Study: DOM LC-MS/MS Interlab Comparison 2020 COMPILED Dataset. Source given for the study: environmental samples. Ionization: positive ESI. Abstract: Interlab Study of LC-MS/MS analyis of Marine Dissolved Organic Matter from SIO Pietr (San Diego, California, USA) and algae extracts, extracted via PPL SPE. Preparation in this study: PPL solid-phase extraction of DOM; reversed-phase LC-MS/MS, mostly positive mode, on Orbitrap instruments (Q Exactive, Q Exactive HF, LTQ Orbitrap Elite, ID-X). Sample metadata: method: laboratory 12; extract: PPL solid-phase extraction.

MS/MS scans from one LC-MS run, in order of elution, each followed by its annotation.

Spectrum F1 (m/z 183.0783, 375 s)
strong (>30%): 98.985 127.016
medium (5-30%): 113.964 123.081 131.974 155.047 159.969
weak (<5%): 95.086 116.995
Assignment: Best structure, with high confidence: Triethyl phosphate, CCOP(=O)(OCC)OCC (C6H15O4P, [M+H]+). Confidence 0.96.
Structure candidates for C6H15O4P [M+H]+, most likely first: Triethyl phosphate, CCOP(=O)(OCC)OCC, p=96%; something else, p=4%
Fragment ions: 98.985 H4O4P+ loss of C6H12; 127.016 C2H8O4P+ loss of C4H8; 155.047 C4H12O4P+ loss of C2H4

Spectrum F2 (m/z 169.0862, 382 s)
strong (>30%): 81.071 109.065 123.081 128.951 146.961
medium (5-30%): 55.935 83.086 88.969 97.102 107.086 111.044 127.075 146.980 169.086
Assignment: Composition C9H13O3+; not identified further. Confidence 0.99.
Structure candidates for C9H12O3 [M+H]+, most likely first: 3-methyl-2-(3-oxobutyl)-2H-furan-5-one, CC(=O)CCC1OC(=O)C=C1C, p=16%; CC(=O)CCC1=C(C)COC1=O (in silico), p=4%; 3,5-dimethyl-5-(2-oxopropyl)furan-2-one, CC(=O)CC1(C)C=C(C)C(=O)O1, p=3%; something else, p=77%
Fragment ions: 81.071 C6H9+ loss of C3H4O3; 83.086 C6H11+ loss of C3H2O3; 97.102 C7H13+ loss of C2O3; 107.086 C8H11+ loss of CH2O3; 109.065 C7H9O+ loss of C2H4O2; 111.044 C6H7O2+ loss of C3H6O; 127.075 C7H11O2+ loss of C2H2O; 169.086 precursor

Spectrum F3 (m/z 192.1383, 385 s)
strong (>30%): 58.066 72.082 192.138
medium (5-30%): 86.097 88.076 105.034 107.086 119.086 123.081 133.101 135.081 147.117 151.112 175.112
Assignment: Composition C12H18NO+; not identified further. Confidence 0.93.
Fragment ions: 58.066 C3H8N+; 72.082 C4H10N+; 86.097 C5H12N+; 88.076 C4H10NO+; 105.034 C7H5O+ loss of C5H13N; 107.086 C8H11+ loss of C4H7NO; 119.086 C9H11+ loss of C3H7NO; 133.101 C10H13+ loss of C2H5NO; 135.081 C9H11O+ loss of C3H7N; 147.117 C11H15+ loss of CH3NO; 151.112 C10H15O+ loss of C2H3N; 175.112 C12H15O+ loss of NH3; 192.138 precursor

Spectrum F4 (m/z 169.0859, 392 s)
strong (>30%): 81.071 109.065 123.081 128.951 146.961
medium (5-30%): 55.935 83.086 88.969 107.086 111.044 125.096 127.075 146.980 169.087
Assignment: Composition C9H13O3+; not identified further. Confidence 0.99.
Structure candidates for C9H12O3 [M+H]+, most likely first: 3-methyl-2-(3-oxobutyl)-2H-furan-5-one, CC(=O)CCC1OC(=O)C=C1C, p=16%; CC(=O)CCC1=C(C)COC1=O (in silico), p=4%; 3,5-dimethyl-5-(2-oxopropyl)furan-2-one, CC(=O)CC1(C)C=C(C)C(=O)O1, p=3%; something else, p=77%
Fragment ions: 81.071 C6H9+ loss of C3H4O3; 83.086 C6H11+ loss of C3H2O3; 107.086 C8H11+ loss of CH2O3; 109.065 C7H9O+ loss of C2H4O2; 111.044 C6H7O2+ loss of C3H6O; 127.075 C7H11O2+ loss of C2H2O; 169.087 precursor

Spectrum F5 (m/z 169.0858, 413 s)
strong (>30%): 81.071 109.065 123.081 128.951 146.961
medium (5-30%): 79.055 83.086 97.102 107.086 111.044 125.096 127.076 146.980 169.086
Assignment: Composition C9H13O3+; not identified further. Confidence 0.99.
Structure candidates for C9H12O3 [M+H]+, most likely first: 3-methyl-2-(3-oxobutyl)-2H-furan-5-one, CC(=O)CCC1OC(=O)C=C1C, p=16%; CC(=O)CCC1=C(C)COC1=O (in silico), p=4%; 3,5-dimethyl-5-(2-oxopropyl)furan-2-one, CC(=O)CC1(C)C=C(C)C(=O)O1, p=3%; something else, p=77%
Fragment ions: 79.055 C6H7+ loss of C3H6O3; 81.071 C6H9+ loss of C3H4O3; 83.086 C6H11+ loss of C3H2O3; 97.102 C7H13+ loss of C2O3; 107.086 C8H11+ loss of CH2O3; 109.065 C7H9O+ loss of C2H4O2; 111.044 C6H7O2+ loss of C3H6O; 127.076 C7H11O2+ loss of C2H2O; 169.086 precursor

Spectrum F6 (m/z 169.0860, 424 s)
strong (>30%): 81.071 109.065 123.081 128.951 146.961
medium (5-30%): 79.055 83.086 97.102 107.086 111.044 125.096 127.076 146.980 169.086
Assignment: Composition C9H13O3+; not identified further. Confidence 0.99.
Structure candidates for C9H12O3 [M+H]+, most likely first: 3-methyl-2-(3-oxobutyl)-2H-furan-5-one, CC(=O)CCC1OC(=O)C=C1C, p=16%; CC(=O)CCC1=C(C)COC1=O (in silico), p=4%; 3,5-dimethyl-5-(2-oxopropyl)furan-2-one, CC(=O)CC1(C)C=C(C)C(=O)O1, p=3%; something else, p=77%
Fragment ions: 79.055 C6H7+ loss of C3H6O3; 81.071 C6H9+ loss of C3H4O3; 83.086 C6H11+ loss of C3H2O3; 97.102 C7H13+ loss of C2O3; 107.086 C8H11+ loss of CH2O3; 109.065 C7H9O+ loss of C2H4O2; 111.044 C6H7O2+ loss of C3H6O; 127.076 C7H11O2+ loss of C2H2O; 169.086 precursor

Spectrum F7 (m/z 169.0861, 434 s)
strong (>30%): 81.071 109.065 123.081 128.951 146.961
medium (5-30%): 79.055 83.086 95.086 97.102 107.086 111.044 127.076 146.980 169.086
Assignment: Composition C9H13O3+; not identified further. Confidence 0.99.
Structure candidates for C9H12O3 [M+H]+, most likely first: 3-methyl-2-(3-oxobutyl)-2H-furan-5-one, CC(=O)CCC1OC(=O)C=C1C, p=16%; CC(=O)CCC1=C(C)COC1=O (in silico), p=4%; 3,5-dimethyl-5-(2-oxopropyl)furan-2-one, CC(=O)CC1(C)C=C(C)C(=O)O1, p=3%; something else, p=77%
Fragment ions: 79.055 C6H7+ loss of C3H6O3; 81.071 C6H9+ loss of C3H4O3; 83.086 C6H11+ loss of C3H2O3; 95.086 C7H11+ loss of C2H2O3; 97.102 C7H13+ loss of C2O3; 107.086 C8H11+ loss of CH2O3; 109.065 C7H9O+ loss of C2H4O2; 111.044 C6H7O2+ loss of C3H6O; 127.076 C7H11O2+ loss of C2H2O; 169.086 precursor

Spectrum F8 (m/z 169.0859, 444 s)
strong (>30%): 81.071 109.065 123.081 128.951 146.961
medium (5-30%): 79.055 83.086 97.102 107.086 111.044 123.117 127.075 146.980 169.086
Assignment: Composition C9H13O3+; not identified further. Confidence 0.99.
Structure candidates for C9H12O3 [M+H]+, most likely first: 3-methyl-2-(3-oxobutyl)-2H-furan-5-one, CC(=O)CCC1OC(=O)C=C1C, p=16%; CC(=O)CCC1=C(C)COC1=O (in silico), p=4%; 3,5-dimethyl-5-(2-oxopropyl)furan-2-one, CC(=O)CC1(C)C=C(C)C(=O)O1, p=3%; something else, p=77%
Fragment ions: 79.055 C6H7+ loss of C3H6O3; 81.071 C6H9+ loss of C3H4O3; 83.086 C6H11+ loss of C3H2O3; 97.102 C7H13+ loss of C2O3; 107.086 C8H11+ loss of CH2O3; 109.065 C7H9O+ loss of C2H4O2; 111.044 C6H7O2+ loss of C3H6O; 127.075 C7H11O2+ loss of C2H2O; 169.086 precursor

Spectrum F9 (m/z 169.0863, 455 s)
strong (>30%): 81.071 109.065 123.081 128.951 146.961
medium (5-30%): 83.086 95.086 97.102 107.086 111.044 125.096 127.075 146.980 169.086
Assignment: Composition C9H13O3+; not identified further. Confidence 0.99.
Structure candidates for C9H12O3 [M+H]+, most likely first: 3-methyl-2-(3-oxobutyl)-2H-furan-5-one, CC(=O)CCC1OC(=O)C=C1C, p=16%; CC(=O)CCC1=C(C)COC1=O (in silico), p=4%; 3,5-dimethyl-5-(2-oxopropyl)furan-2-one, CC(=O)CC1(C)C=C(C)C(=O)O1, p=3%; something else, p=77%
Fragment ions: 81.071 C6H9+ loss of C3H4O3; 83.086 C6H11+ loss of C3H2O3; 95.086 C7H11+ loss of C2H2O3; 97.102 C7H13+ loss of C2O3; 107.086 C8H11+ loss of CH2O3; 109.065 C7H9O+ loss of C2H4O2; 111.044 C6H7O2+ loss of C3H6O; 127.075 C7H11O2+ loss of C2H2O; 169.086 precursor

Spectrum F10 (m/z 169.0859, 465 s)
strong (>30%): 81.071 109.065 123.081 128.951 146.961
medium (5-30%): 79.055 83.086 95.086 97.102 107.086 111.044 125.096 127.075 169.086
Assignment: Composition C9H13O3+; not identified further. Confidence 0.99.
Structure candidates for C9H12O3 [M+H]+, most likely first: 3-methyl-2-(3-oxobutyl)-2H-furan-5-one, CC(=O)CCC1OC(=O)C=C1C, p=16%; CC(=O)CCC1=C(C)COC1=O (in silico), p=4%; 3,5-dimethyl-5-(2-oxopropyl)furan-2-one, CC(=O)CC1(C)C=C(C)C(=O)O1, p=3%; something else, p=77%
Fragment ions: 79.055 C6H7+ loss of C3H6O3; 81.071 C6H9+ loss of C3H4O3; 83.086 C6H11+ loss of C3H2O3; 95.086 C7H11+ loss of C2H2O3; 97.102 C7H13+ loss of C2O3; 107.086 C8H11+ loss of CH2O3; 109.065 C7H9O+ loss of C2H4O2; 111.044 C6H7O2+ loss of C3H6O; 127.075 C7H11O2+ loss of C2H2O; 169.086 precursor

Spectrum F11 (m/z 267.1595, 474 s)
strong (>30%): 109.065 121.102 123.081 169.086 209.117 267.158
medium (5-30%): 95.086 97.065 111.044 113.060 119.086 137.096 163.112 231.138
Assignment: Composition C15H23O4+; not identified further. Confidence 1.00.
Fragment ions: 95.086 C7H11+; 97.065 C6H9O+; 109.065 C7H9O+; 111.044 C6H7O2+; 113.060 C6H9O2+; 119.086 C9H11+; 163.112 C11H15O+; 169.086 C9H13O3+ loss of C6H10O; 209.117 C12H17O3+ loss of C3H6O; 231.138 C15H19O2+ loss of 2 H2O; 267.158 precursor

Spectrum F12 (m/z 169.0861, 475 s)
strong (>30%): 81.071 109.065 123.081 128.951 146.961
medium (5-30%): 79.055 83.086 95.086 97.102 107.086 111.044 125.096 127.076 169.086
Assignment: Composition C9H13O3+; not identified further. Confidence 0.99.
Structure candidates for C9H12O3 [M+H]+, most likely first: 3-methyl-2-(3-oxobutyl)-2H-furan-5-one, CC(=O)CCC1OC(=O)C=C1C, p=8%; CC(=O)CCC1=C(C)COC1=O (in silico), p=4%; 3,5-dimethyl-5-(2-oxopropyl)furan-2-one, CC(=O)CC1(C)C=C(C)C(=O)O1, p=3%; something else, p=85%
Fragment ions: 79.055 C6H7+ loss of C3H6O3; 81.071 C6H9+ loss of C3H4O3; 83.086 C6H11+ loss of C3H2O3; 95.086 C7H11+ loss of C2H2O3; 97.102 C7H13+ loss of C2O3; 107.086 C8H11+ loss of CH2O3; 109.065 C7H9O+ loss of C2H4O2; 111.044 C6H7O2+ loss of C3H6O; 127.076 C7H11O2+ loss of C2H2O; 169.086 precursor

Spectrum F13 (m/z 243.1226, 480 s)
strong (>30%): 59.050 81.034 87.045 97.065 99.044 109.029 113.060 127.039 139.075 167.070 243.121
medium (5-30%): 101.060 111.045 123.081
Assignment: Composition C12H19O5+; not identified further. Confidence 1.00.
Structure candidates for C12H18O5 [M+H]+, most likely first: CC1(C)OC2CC3OC(C)(C)OC3C(=O)C2O1, p=10%; something else, p=90%
Fragment ions: 59.050 C3H7O+; 81.034 C5H5O+; 87.045 C4H7O2+; 97.065 C6H9O+; 99.044 C5H7O2+; 101.060 C5H9O2+; 109.029 C6H5O2+; 111.045 C6H7O2+; 113.060 C6H9O2+; 127.039 C6H7O3+; 139.075 C8H11O2+; 167.070 C9H11O3+ loss of C3H8O2

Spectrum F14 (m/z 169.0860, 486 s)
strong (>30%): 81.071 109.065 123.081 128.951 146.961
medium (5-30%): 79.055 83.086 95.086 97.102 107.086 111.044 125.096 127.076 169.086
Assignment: Composition C9H13O3+; not identified further. Confidence 0.99.
Structure candidates for C9H12O3 [M+H]+, most likely first: 3-methyl-2-(3-oxobutyl)-2H-furan-5-one, CC(=O)CCC1OC(=O)C=C1C, p=16%; CC(=O)CCC1=C(C)COC1=O (in silico), p=4%; 3,5-dimethyl-5-(2-oxopropyl)furan-2-one, CC(=O)CC1(C)C=C(C)C(=O)O1, p=3%; something else, p=77%
Fragment ions: 79.055 C6H7+ loss of C3H6O3; 81.071 C6H9+ loss of C3H4O3; 83.086 C6H11+ loss of C3H2O3; 95.086 C7H11+ loss of C2H2O3; 97.102 C7H13+ loss of C2O3; 107.086 C8H11+ loss of CH2O3; 109.065 C7H9O+ loss of C2H4O2; 111.044 C6H7O2+ loss of C3H6O; 127.076 C7H11O2+ loss of C2H2O; 169.086 precursor

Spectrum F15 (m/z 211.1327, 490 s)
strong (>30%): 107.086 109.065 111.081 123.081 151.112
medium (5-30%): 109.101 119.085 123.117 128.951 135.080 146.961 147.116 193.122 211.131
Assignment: Ion C12H19O3+, likely [M+H]+ of C12H18O3; structure open. Confidence 0.85.
Structure candidates for C12H18O3 [M+H]+, most likely first: Jasmonic acid, CCC=CCC1C(=O)CCC1CC(=O)O, p=12%; something else, p=88%
Fragment ions: 107.086 C8H11+; 109.065 C7H9O+; 109.101 C8H13+; 111.081 C7H11O+; 119.085 C9H11+ loss of C3H8O3; 135.080 C9H11O+ loss of C3H8O2; 147.116 C11H15+ loss of CH2O2 + H2O; 151.112 C10H15O+ loss of C2H4O2; 193.122 C12H17O2+ loss of H2O; 211.131 precursor

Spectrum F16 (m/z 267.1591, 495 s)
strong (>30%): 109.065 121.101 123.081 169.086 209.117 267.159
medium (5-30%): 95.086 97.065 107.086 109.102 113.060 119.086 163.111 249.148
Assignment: Composition C15H23O4+; not identified further. Confidence 1.00.
Fragment ions: 95.086 C7H11+; 97.065 C6H9O+; 107.086 C8H11+; 109.065 C7H9O+; 109.102 C8H13+; 113.060 C6H9O2+; 119.086 C9H11+; 163.111 C11H15O+; 169.086 C9H13O3+ loss of C6H10O; 209.117 C12H17O3+ loss of C3H6O; 249.148 C15H21O3+ loss of H2O; 267.159 precursor

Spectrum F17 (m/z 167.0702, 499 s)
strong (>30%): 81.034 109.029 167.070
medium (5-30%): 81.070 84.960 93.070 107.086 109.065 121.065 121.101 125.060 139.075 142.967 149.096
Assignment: Composition C9H11O3+; not identified further. Confidence 1.00.
Fragment ions: 81.034 C5H5O+ loss of C4H6O2; 81.070 C6H9+ loss of C3H2O3; 93.070 C7H9+ loss of C2H2O3; 109.029 C6H5O2+ loss of C3H6O; 109.065 C7H9O+ loss of C2H2O2; 121.065 C8H9O+ loss of CH2O2; 125.060 C7H9O2+ loss of C2H2O; 139.075 C8H11O2+ loss of CO; 167.070 precursor

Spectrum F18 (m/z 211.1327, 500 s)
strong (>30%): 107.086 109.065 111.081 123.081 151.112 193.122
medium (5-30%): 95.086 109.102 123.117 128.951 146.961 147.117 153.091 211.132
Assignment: Composition C12H19O3+; not identified further. Confidence 1.00.
Structure candidates for C12H18O3 [M+H]+, most likely first: Jasmonic acid, CCC=CCC1C(=O)CCC1CC(=O)O, p=12%; something else, p=88%
Fragment ions: 95.086 C7H11+; 107.086 C8H11+; 109.065 C7H9O+; 109.102 C8H13+; 111.081 C7H11O+; 147.117 C11H15+ loss of CH2O2 + H2O; 151.112 C10H15O+ loss of C2H4O2; 153.091 C9H13O2+ loss of C3H6O; 193.122 C12H17O2+ loss of H2O; 211.132 precursor

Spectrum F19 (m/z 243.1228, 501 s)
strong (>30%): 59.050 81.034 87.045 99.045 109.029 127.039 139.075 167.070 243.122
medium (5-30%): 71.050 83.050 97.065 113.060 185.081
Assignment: Composition C12H19O5+; not identified further. Confidence 1.00.
Structure candidates for C12H18O5 [M+H]+, most likely first: CC1(C)OC2CC3OC(C)(C)OC3C(=O)C2O1, p=10%; something else, p=90%
Fragment ions: 59.050 C3H7O+; 71.050 C4H7O+; 81.034 C5H5O+; 83.050 C5H7O+; 87.045 C4H7O2+; 97.065 C6H9O+; 99.045 C5H7O2+; 109.029 C6H5O2+; 113.060 C6H9O2+; 127.039 C6H7O3+; 139.075 C8H11O2+; 167.070 C9H11O3+ loss of C3H8O2; 185.081 C9H13O4+ loss of C3H6O; 243.122 precursor

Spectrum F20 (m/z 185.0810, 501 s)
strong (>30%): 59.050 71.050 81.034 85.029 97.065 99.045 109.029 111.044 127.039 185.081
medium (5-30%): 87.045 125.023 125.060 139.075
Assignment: Composition C9H13O4+; not identified further. Confidence 1.00.
Fragment ions: 59.050 C3H7O+; 71.050 C4H7O+; 81.034 C5H5O+; 85.029 C4H5O2+; 87.045 C4H7O2+ loss of C5H6O2; 97.065 C6H9O+ loss of C3H4O3; 99.045 C5H7O2+ loss of C4H6O2; 109.029 C6H5O2+ loss of C3H8O2; 111.044 C6H7O2+ loss of C3H6O2; 125.023 C6H5O3+ loss of C3H8O; 125.060 C7H9O2+ loss of C2H4O2; 127.039 C6H7O3+ loss of C3H6O; 139.075 C8H11O2+ loss of CH2O2; 185.081 precursor

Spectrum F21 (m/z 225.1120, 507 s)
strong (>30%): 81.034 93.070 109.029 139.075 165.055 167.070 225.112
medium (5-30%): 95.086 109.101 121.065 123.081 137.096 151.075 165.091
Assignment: Composition C12H17O4+; not identified further. Confidence 1.00.
Fragment ions: 81.034 C5H5O+; 93.070 C7H9+; 95.086 C7H11+; 109.029 C6H5O2+; 109.101 C8H13+; 121.065 C8H9O+; 139.075 C8H11O2+ loss of C4H6O2; 151.075 C9H11O2+ loss of C3H6O2; 165.055 C9H9O3+ loss of C3H8O; 165.091 C10H13O2+ loss of C2H4O2; 167.070 C9H11O3+ loss of C3H6O; 225.112 precursor

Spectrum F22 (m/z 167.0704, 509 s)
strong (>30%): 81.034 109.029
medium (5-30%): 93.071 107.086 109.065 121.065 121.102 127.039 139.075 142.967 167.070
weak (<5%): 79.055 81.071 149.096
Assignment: Composition C9H11O3+; not identified further. Confidence 1.00.
Fragment ions: 79.055 C6H7+ loss of C3H4O3; 81.034 C5H5O+ loss of C4H6O2; 81.071 C6H9+ loss of C3H2O3; 93.071 C7H9+ loss of C2H2O3; 109.029 C6H5O2+ loss of C3H6O; 109.065 C7H9O+ loss of C2H2O2; 121.065 C8H9O+ loss of CH2O2; 127.039 C6H7O3+ loss of C3H4; 139.075 C8H11O2+ loss of CO; 167.070 precursor

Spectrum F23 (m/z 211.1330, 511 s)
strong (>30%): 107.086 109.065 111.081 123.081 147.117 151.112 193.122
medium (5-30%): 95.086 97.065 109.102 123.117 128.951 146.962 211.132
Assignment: Ion C12H19O3+, likely [M+H]+ of C12H18O3; structure open. Confidence 0.82.
Fragment ions: 95.086 C7H11+; 97.065 C6H9O+; 107.086 C8H11+; 109.065 C7H9O+; 109.102 C8H13+; 111.081 C7H11O+; 147.117 C11H15+ loss of CH2O2 + H2O; 151.112 C10H15O+ loss of C2H4O2; 193.122 C12H17O2+ loss of H2O; 211.132 precursor

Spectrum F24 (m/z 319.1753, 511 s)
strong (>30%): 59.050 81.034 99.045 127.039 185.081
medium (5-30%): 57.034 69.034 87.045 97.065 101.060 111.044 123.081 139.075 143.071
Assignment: Ion C15H27O7+, likely [M+H]+ of C15H26O7; structure open. Confidence 0.98.
Fragment ions: 57.034 C3H5O+; 59.050 C3H7O+; 69.034 C4H5O+; 81.034 C5H5O+; 87.045 C4H7O2+; 97.065 C6H9O+; 99.045 C5H7O2+; 101.060 C5H9O2+; 111.044 C6H7O2+; 127.039 C6H7O3+; 139.075 C8H11O2+; 143.071 C7H11O3+; 185.081 C9H13O4+

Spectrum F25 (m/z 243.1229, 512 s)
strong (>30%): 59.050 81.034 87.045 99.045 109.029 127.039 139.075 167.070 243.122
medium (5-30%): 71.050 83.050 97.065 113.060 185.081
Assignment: Composition C12H19O5+; not identified further. Confidence 1.00.
Structure candidates for C12H18O5 [M+H]+, most likely first: CC1(C)OC2CC3OC(C)(C)OC3C(=O)C2O1, p=10%; something else, p=90%
Fragment ions: 59.050 C3H7O+; 71.050 C4H7O+; 81.034 C5H5O+; 83.050 C5H7O+; 87.045 C4H7O2+; 97.065 C6H9O+; 99.045 C5H7O2+; 109.029 C6H5O2+; 113.060 C6H9O2+; 127.039 C6H7O3+; 139.075 C8H11O2+; 167.070 C9H11O3+ loss of C3H8O2; 185.081 C9H13O4+ loss of C3H6O; 243.122 precursor

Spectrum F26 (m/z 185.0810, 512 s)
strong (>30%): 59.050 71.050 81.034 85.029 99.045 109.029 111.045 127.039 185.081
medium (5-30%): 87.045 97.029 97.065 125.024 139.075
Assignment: Composition C9H13O4+; not identified further. Confidence 1.00.
Fragment ions: 59.050 C3H7O+; 71.050 C4H7O+; 81.034 C5H5O+; 85.029 C4H5O2+; 87.045 C4H7O2+ loss of C5H6O2; 97.029 C5H5O2+ loss of C4H8O2; 97.065 C6H9O+ loss of C3H4O3; 99.045 C5H7O2+ loss of C4H6O2; 109.029 C6H5O2+ loss of C3H8O2; 111.045 C6H7O2+ loss of C3H6O2; 125.024 C6H5O3+ loss of C3H8O; 127.039 C6H7O3+ loss of C3H6O; 139.075 C8H11O2+ loss of CH2O2; 185.081 precursor

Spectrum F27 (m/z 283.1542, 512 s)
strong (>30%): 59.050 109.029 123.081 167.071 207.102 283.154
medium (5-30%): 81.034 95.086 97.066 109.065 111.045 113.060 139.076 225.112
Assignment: Composition C15H23O5+; not identified further. Confidence 1.00.
Fragment ions: 59.050 C3H7O+; 81.034 C5H5O+; 95.086 C7H11+; 97.066 C6H9O+; 109.029 C6H5O2+; 109.065 C7H9O+; 111.045 C6H7O2+; 113.060 C6H9O2+; 139.076 C8H11O2+; 167.071 C9H11O3+; 207.102 C12H15O3+ loss of C3H8O2; 225.112 C12H17O4+ loss of C3H6O; 283.154 precursor

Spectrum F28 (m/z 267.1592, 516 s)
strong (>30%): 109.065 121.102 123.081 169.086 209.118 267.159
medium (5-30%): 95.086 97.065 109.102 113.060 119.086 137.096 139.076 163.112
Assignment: Composition C15H23O4+; not identified further. Confidence 1.00.
Fragment ions: 95.086 C7H11+; 97.065 C6H9O+; 109.065 C7H9O+; 109.102 C8H13+; 113.060 C6H9O2+; 119.086 C9H11+; 139.076 C8H11O2+; 163.112 C11H15O+; 169.086 C9H13O3+ loss of C6H10O; 209.118 C12H17O3+ loss of C3H6O; 267.159 precursor

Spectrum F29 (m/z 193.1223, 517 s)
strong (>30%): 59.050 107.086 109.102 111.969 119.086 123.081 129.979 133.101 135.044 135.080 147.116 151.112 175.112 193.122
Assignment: Composition C12H17O2+; not identified further. Confidence 1.00.
Fragment ions: 59.050 C3H7O+; 107.086 C8H11+ loss of C4H6O2; 109.102 C8H13+ loss of C4H4O2; 119.086 C9H11+ loss of C3H6O2; 133.101 C10H13+ loss of C2H4O2; 135.044 C8H7O2+ loss of C4H10; 135.080 C9H11O+ loss of C3H6O; 147.116 C11H15+ loss of CH2O2; 151.112 C10H15O+ loss of C2H2O; 175.112 C12H15O+ loss of H2O; 193.122 precursor

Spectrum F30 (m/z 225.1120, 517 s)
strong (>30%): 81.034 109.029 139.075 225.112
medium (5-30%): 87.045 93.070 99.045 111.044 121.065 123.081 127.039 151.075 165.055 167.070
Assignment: Composition C12H17O4+; not identified further. Confidence 1.00.
Fragment ions: 81.034 C5H5O+; 87.045 C4H7O2+; 93.070 C7H9+; 99.045 C5H7O2+; 109.029 C6H5O2+; 111.044 C6H7O2+; 121.065 C8H9O+; 127.039 C6H7O3+ loss of C6H10O; 139.075 C8H11O2+ loss of C4H6O2; 151.075 C9H11O2+ loss of C3H6O2; 165.055 C9H9O3+ loss of C3H8O; 167.070 C9H11O3+ loss of C3H6O; 225.112 precursor

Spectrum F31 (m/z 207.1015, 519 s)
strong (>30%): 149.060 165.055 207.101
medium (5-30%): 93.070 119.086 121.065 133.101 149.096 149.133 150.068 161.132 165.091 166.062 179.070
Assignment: Composition C12H15O3+; not identified further. Confidence 1.00.
Fragment ions: 93.070 C7H9+; 119.086 C9H11+ loss of C3H4O3; 121.065 C8H9O+ loss of C4H6O2; 133.101 C10H13+ loss of C2H2O3; 149.060 C9H9O2+ loss of C3H6O; 149.096 C10H13O+ loss of C2H2O2; 165.055 C9H9O3+ loss of C3H6; 165.091 C10H13O2+ loss of C2H2O; 179.070 C10H11O3+ loss of C2H4; 207.101 precursor

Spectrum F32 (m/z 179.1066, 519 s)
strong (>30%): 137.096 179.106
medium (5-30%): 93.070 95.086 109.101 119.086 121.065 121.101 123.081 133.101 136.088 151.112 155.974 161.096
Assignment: Composition C11H15O2+; not identified further. Likely class: Organooxygen compounds. Confidence 1.00.
Fragment ions: 93.070 C7H9+ loss of C4H6O2; 95.086 C7H11+ loss of C4H4O2; 109.101 C8H13+ loss of C3H2O2; 119.086 C9H11+ loss of C2H4O2; 121.065 C8H9O+ loss of C3H6O; 133.101 C10H13+ loss of CH2O2; 151.112 C10H15O+ loss of CO; 161.096 C11H13O+ loss of H2O; 179.106 precursor

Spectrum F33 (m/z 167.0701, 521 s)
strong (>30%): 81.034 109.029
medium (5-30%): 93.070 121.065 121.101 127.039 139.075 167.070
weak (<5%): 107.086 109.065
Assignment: Composition C9H11O3+; not identified further. Confidence 1.00.
Fragment ions: 81.034 C5H5O+ loss of C4H6O2; 93.070 C7H9+ loss of C2H2O3; 109.029 C6H5O2+ loss of C3H6O; 109.065 C7H9O+ loss of C2H2O2; 121.065 C8H9O+ loss of CH2O2; 127.039 C6H7O3+ loss of C3H4; 139.075 C8H11O2+ loss of CO; 167.070 precursor
